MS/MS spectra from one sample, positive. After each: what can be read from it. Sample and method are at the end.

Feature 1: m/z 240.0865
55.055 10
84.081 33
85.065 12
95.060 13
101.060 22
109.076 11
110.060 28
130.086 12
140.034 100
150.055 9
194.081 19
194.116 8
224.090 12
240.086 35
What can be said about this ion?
Ion C11H14NO5+, likely [M+H]+ of C11H13NO5; structure open. (p = 0.94). RT = 0.4 min.
Assigned peaks: m/z 55.055 C4H7+ (loss of C7H7NO5); m/z 84.081 C5H10N+ (loss of C6H4O5); m/z 85.065 C5H9O+ (loss of C6H5NO4); m/z 101.060 C5H9O2+ (loss of C6H5NO3); m/z 110.060 C6H8NO+ (loss of C5H6O4); m/z 140.034 C6H6NO3+ (loss of C5H8O2); m/z 150.055 C8H8NO2+ (loss of C3H6O3); m/z 194.081 C10H12NO3+ (loss of CH2O2); m/z 240.086 precursor

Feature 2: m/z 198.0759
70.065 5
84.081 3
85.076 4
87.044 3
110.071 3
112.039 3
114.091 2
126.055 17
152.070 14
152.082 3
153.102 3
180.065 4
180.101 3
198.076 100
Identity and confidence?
Composition C9H12NO4+; not identified further. (p = 0.99). RT = 0.4 min.
Assigned peaks: m/z 70.065 C4H8N+ (loss of C5H4O4); m/z 84.081 C5H10N+ (loss of C4H2O4); m/z 87.044 C4H7O2+ (loss of C5H5NO2); m/z 112.039 C5H6NO2+ (loss of C4H6O2); m/z 114.091 C6H12NO+ (loss of C3O3); m/z 126.055 C6H8NO2+ (loss of C3H4O2); m/z 152.070 C8H10NO2+ (loss of CH2O2); m/z 180.065 C9H10NO3+ (loss of H2O); m/z 198.076 precursor

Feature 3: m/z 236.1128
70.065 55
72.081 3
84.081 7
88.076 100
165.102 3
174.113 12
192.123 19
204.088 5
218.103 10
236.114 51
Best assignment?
Composition C9H18NO6+; not identified further. (p = 0.97). RT = 0.3 min.
Assigned peaks: m/z 70.065 C4H8N+ (loss of C5H10O6); m/z 84.081 C5H10N+ (loss of C4H8O6); m/z 88.076 C4H10NO+ (loss of C5H8O5); m/z 174.113 C8H16NO3+ (loss of CH2O3); m/z 192.123 C8H18NO4+ (loss of CO2); m/z 236.114 precursor

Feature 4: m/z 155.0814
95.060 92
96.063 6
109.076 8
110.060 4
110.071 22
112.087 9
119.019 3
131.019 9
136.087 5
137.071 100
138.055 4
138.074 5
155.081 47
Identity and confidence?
Ion C7H11N2O2+, likely [M+H]+ of C7H10N2O2; structure open. (p = 0.97). RT = 0.3 min.
Possible structures for C7H10N2O2 [M+H]+ (probability): 3-(1-methylimidazol-4-yl)propanoic acid, Cn1cnc(CCC(=O)O)c1 0.13; none of these 0.87
Assigned peaks: m/z 95.060 C5H7N2+ (loss of C2H4O2); m/z 109.076 C6H9N2+ (loss of CH2O2); m/z 110.060 C6H8NO+ (loss of CH3NO); m/z 137.071 C7H9N2O+ (loss of H2O); m/z 155.081 precursor

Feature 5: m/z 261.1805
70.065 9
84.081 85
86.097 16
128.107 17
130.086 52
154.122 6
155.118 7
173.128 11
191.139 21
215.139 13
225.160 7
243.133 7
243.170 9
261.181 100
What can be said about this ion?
Ion C12H25N2O4+, likely [M+H]+ of C12H24N2O4; structure open. Class: Carboxylic acids and derivatives. (p = 0.94). RT = 0.4 min.
Assigned peaks: m/z 70.065 C4H8N+ (loss of C8H17NO4); m/z 84.081 C5H10N+ (loss of C7H15NO4); m/z 86.097 C5H12N+ (loss of C7H13NO4); m/z 128.107 C7H14NO+ (loss of C5H11NO3); m/z 130.086 C6H12NO2+ (loss of C6H13NO2); m/z 154.122 C9H16NO+ (loss of C3H9NO3); m/z 155.118 C8H15N2O+ (loss of C4H10O3); m/z 173.128 C8H17N2O2+ (loss of C4H8O2); m/z 191.139 C8H19N2O3+ (loss of C4H6O); m/z 215.139 C10H19N2O3+ (loss of C2H6O); m/z 225.160 C12H21N2O2+ (loss of 2 H2O); m/z 243.170 C12H23N2O3+ (loss of H2O); m/z 261.181 precursor

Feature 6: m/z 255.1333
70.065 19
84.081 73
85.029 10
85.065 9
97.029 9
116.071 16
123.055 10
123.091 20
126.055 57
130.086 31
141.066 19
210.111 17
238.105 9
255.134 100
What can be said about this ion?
Ion C12H19N2O4+, likely [M+H]+ of C12H18N2O4; structure open. Class: Carboxylic acids and derivatives. (p = 0.90). RT = 0.4 min.
Possible structures for C12H18N2O4 [M+H]+ (probability): Pyridosine, Cc1cc(=O)c(O)cn1CCCCC(N)C(=O)O 0.30; Cc1c(O)c(=O)ccn1CCCCC(N)C(=O)O 0.07; NC(CCCC[n+]1cc([O-])cc(CO)c1)C(=O)O 0.06; Furosine, NC(CCCCNCC(=O)c1ccco1)C(=O)O 0.03; Cc1cc(O)cc(=O)n1CCCCC(N)C(=O)O (in silico) 0.03; none of these 0.51
Assigned peaks: m/z 70.065 C4H8N+ (loss of C8H11NO4); m/z 84.081 C5H10N+ (loss of C7H9NO4); m/z 85.029 C4H5O2+ (loss of C8H14N2O2); m/z 85.065 C5H9O+ (loss of C7H10N2O3); m/z 97.029 C5H5O2+ (loss of C7H14N2O2); m/z 116.071 C5H10NO2+ (loss of C7H9NO2); m/z 123.055 C6H7N2O+ (loss of C6H12O3); m/z 123.091 C7H11N2+ (loss of C5H8O4); m/z 126.055 C6H8NO2+ (loss of C6H11NO2); m/z 130.086 C6H12NO2+ (loss of C6H7NO2); m/z 141.066 C6H9N2O2+ (loss of C6H10O2); m/z 255.134 precursor

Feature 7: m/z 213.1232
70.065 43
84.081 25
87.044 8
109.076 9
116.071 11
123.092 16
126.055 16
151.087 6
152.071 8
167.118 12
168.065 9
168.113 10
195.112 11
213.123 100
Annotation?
Composition C10H17N2O3+; not identified further. Class: Carboxylic acids and derivatives. (p = 1.00). RT = 0.3 min.
Assigned peaks: m/z 70.065 C4H8N+ (loss of C6H9NO3); m/z 84.081 C5H10N+ (loss of C5H7NO3); m/z 87.044 C4H7O2+ (loss of C6H10N2O); m/z 109.076 C6H9N2+ (loss of C4H8O3); m/z 116.071 C5H10NO2+ (loss of C5H7NO); m/z 123.092 C7H11N2+ (loss of C3H6O3); m/z 126.055 C6H8NO2+ (loss of C4H9NO); m/z 151.087 C8H11N2O+ (loss of C2H6O2); m/z 152.071 C8H10NO2+ (loss of C2H7NO); m/z 167.118 C9H15N2O+ (loss of CH2O2); m/z 168.065 C8H10NO3+ (loss of C2H7N); m/z 195.112 C10H15N2O2+ (loss of H2O); m/z 213.123 precursor

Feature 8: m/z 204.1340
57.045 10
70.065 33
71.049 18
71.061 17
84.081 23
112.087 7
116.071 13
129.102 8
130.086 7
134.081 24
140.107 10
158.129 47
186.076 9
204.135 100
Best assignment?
Ion C8H18N3O3+, likely [M+H]+ of C8H17N3O3; structure open. (p = 0.96). RT = 0.3 min.
Possible structures for C8H17N3O3 [M+H]+ (probability): CN=C(NC)NCCCC(O)C(=O)O (in silico) 0.19; none of these 0.81
Assigned peaks: m/z 57.045 C2H5N2+ (loss of C6H13NO3); m/z 70.065 C4H8N+ (loss of C4H10N2O3); m/z 71.049 C4H7O+ (loss of C4H11N3O2); m/z 71.061 C3H7N2+ (loss of C5H11NO3); m/z 84.081 C5H10N+ (loss of C3H8N2O3); m/z 112.087 C5H10N3+ (loss of C3H8O3); m/z 116.071 C5H10NO2+ (loss of C3H8N2O); m/z 129.102 C6H13N2O+ (loss of C2H5NO2); m/z 130.086 C6H12NO2+ (loss of C2H6N2O); m/z 134.081 C5H12NO3+ (loss of C3H6N2); m/z 158.129 C7H16N3O+ (loss of CH2O2); m/z 204.135 precursor

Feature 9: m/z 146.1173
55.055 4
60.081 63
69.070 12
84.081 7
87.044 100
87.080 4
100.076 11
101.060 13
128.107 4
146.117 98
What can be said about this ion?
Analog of 4-aminovaleric acid betaine (CC(CCC(=O)[O-])[N+](C)(C)C); mass difference -14.0157, -CH2. Formula C7H15NO2, [M+H]+. Reads as one CH2 fewer (demethylated form or lower homolog). Treat the relationship as a lead only. RT = 0.3 min.
Assigned peaks: m/z 55.055 C4H7+ (loss of C3H9NO2); m/z 60.081 C3H10N+ (loss of C4H6O2); m/z 87.044 C4H7O2+ (loss of C3H9N); m/z 100.076 C5H10NO+ (loss of C2H6O); m/z 101.060 C5H9O2+ (loss of C2H7N); m/z 146.117 precursor

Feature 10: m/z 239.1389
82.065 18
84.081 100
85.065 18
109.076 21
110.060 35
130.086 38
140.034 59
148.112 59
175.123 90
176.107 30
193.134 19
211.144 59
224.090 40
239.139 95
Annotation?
Best ion formula, uncertain: C12H19N2O3+. (p = 0.78). RT = 0.4 min.
Assigned peaks: m/z 82.065 C5H8N+ (loss of C7H11NO3); m/z 84.081 C5H10N+ (loss of C7H9NO3); m/z 85.065 C5H9O+ (loss of C7H10N2O2); m/z 109.076 C6H9N2+ (loss of C6H10O3); m/z 110.060 C6H8NO+ (loss of C6H11NO2); m/z 130.086 C6H12NO2+ (loss of C6H7NO); m/z 140.034 C6H6NO3+ (loss of C6H13N); m/z 148.112 C10H14N+ (loss of C2H5NO3); m/z 175.123 C11H15N2+ (loss of CH2O2 + H2O); m/z 176.107 C11H14NO+ (loss of CH5NO2); m/z 193.134 C11H17N2O+ (loss of CH2O2); m/z 211.144 C11H19N2O2+ (loss of CO); m/z 239.139 precursor

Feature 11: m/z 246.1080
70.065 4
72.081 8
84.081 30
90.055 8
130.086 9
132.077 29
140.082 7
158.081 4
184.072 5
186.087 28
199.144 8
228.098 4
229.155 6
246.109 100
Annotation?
Composition C9H16N3O5+; not identified further. (p = 0.97). RT = 0.3 min.
Assigned peaks: m/z 70.065 C4H8N+ (loss of C5H8N2O5); m/z 72.081 C4H10N+ (loss of C5H6N2O5); m/z 84.081 C5H10N+ (loss of C4H6N2O5); m/z 90.055 C3H8NO2+ (loss of C6H8N2O3); m/z 130.086 C6H12NO2+ (loss of C3H4N2O3); m/z 132.077 C4H10N3O2+ (loss of C5H6O3); m/z 140.082 C6H10N3O+ (loss of C3H6O4); m/z 158.081 C7H12NO3+ (loss of C2H4N2O2); m/z 184.072 C7H10N3O3+ (loss of C2H6O2); m/z 186.087 C7H12N3O3+ (loss of C2H4O2); m/z 228.098 C9H14N3O4+ (loss of H2O); m/z 246.109 precursor

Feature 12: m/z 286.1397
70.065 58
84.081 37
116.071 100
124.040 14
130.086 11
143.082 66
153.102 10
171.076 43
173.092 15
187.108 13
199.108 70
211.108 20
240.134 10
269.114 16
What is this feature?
Ion C12H20N3O5+, likely [M+H]+ of C12H19N3O5; structure open. (p = 0.81). RT = 0.4 min.
Possible structures (probability): CC=C(NC(=O)C(N)CO)C(=O)N1CCCC1C(=O)O as [M+H]+ (in silico) 0.06; Ser-Thr-Pro, CC(O)C(NC(=O)C(N)CO)C(=O)N1CCCC1C(=O)O as [M+H-H2O]+ 0.06; none of these 0.88
Assigned peaks: m/z 70.065 C4H8N+; m/z 84.081 C5H10N+; m/z 116.071 C5H10NO2+ (loss of C7H10N2O3); m/z 124.040 C6H6NO2+ (loss of C6H14N2O3); m/z 130.086 C6H12NO2+ (loss of C6H8N2O3); m/z 143.082 C6H11N2O2+ (loss of C6H9NO3); m/z 153.102 C8H13N2O+ (loss of C4H7NO4); m/z 171.076 C7H11N2O3+ (loss of C5H9NO2); m/z 173.092 C7H13N2O3+ (loss of C5H7NO2); m/z 187.108 C8H15N2O3+ (loss of C4H5NO2); m/z 199.108 C9H15N2O3+ (loss of C3H5NO2); m/z 211.108 C10H15N2O3+ (loss of C2H5NO2); m/z 240.134 C11H18N3O3+ (loss of CH2O2); m/z 269.114 C12H17N2O5+ (loss of NH3)

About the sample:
Species: Homo sapiens
MS platform: Q Exactive
Preparation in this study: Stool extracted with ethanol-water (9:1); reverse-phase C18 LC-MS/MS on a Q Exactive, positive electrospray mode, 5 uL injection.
Treatment: sleep restriction/sleep loss
Method: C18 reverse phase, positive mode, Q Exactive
Extract: ethanol-water (9:1)
Material: stool
Time: visit 1
Project: ONR Primary - Stool
MassIVE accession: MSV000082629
